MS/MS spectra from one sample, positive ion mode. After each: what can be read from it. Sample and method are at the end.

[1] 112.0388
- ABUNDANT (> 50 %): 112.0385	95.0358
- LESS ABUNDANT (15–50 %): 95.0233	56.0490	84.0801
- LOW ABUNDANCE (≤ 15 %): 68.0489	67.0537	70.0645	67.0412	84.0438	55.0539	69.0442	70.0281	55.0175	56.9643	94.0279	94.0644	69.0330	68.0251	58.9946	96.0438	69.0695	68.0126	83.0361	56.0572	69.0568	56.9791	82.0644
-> Ion C5H6NO2+, likely [M+H]+ of C5H5NO2; structure open. Confidence 0.94. Retention 1.9 min.
Possible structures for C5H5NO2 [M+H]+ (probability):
(NE)-N-(furan-2-ylmethylidene)hydroxylamine, ON=Cc1ccco1: 0.06
1-oxido-1H-pyridin-1-ium-4-one, O=C1C=C[NH+]([O-])C=C1: 0.06
N-pyran-4-ylidenehydroxylamine, ON=c1ccocc1: 0.05
something else: 0.83

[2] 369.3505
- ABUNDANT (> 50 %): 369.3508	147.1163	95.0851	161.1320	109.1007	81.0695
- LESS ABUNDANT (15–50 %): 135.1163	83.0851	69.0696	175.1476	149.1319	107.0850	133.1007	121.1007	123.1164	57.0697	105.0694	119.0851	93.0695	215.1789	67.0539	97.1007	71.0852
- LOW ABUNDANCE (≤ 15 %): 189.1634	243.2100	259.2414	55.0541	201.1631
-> Fragment formulas: 147.1163 C11H15+, 95.0851 C7H11+. The ion is C27H45+. Likely class: Steroids and steroid derivatives. Confidence 1.00. Retention 1.9 min.
Possible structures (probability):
Cholestan-3-One, CC(C)CCCC(C)C1CCC2C3CCC4CC(=O)CCC4(C)C3CCC12C as [M+H-H2O]+: 0.18
5-beta-cholestan-3-beta,6-beta-diol, CC(C)CCCC(C)C1CCC2C3CC(O)C4CC(O)CCC4(C)C3CCC12C as [M+H-2H2O]+: 0.07
5beta-cholestane-3alpha,7alpha-diol, CC(C)CCCC(C)C1CCC2C3C(O)CC4CC(O)CCC4(C)C3CCC12C as [M+H-2H2O]+: 0.06
5alpha-Hydroxycholesterol, CC(C)CCCC(C)C1CCC2C3CCC4(O)CC(O)CCC4(C)C3CCC12C as [M+H-2H2O]+: 0.06
CC(C)CCCC(C)C1CCC2C3CCC4CC(O)CC(O)C4(C)C3CCC12C as [M+H-2H2O]+: 0.05
something else: 0.58

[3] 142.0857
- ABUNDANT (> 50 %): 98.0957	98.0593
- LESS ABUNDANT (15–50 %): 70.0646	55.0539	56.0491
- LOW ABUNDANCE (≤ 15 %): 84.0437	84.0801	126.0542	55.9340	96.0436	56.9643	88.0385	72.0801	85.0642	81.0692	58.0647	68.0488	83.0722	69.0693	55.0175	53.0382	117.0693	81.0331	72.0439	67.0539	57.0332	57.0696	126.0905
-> Fragments: 98.0957 C6H12N+, 98.0593 C5H8NO+. The ion is C7H12NO2+. May be an in-source fragment. Confidence 0.94. Retention 1.8 min.

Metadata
Sample origin: Homo sapiens
Instrument: Orbitrap Fusion Lumos
Run details: extract: cold ethanol protein precipitation; material: plasma (NIST RM 8231 suite); method: C18 HSS T3, positive mode; group: suite 1 material C
Project: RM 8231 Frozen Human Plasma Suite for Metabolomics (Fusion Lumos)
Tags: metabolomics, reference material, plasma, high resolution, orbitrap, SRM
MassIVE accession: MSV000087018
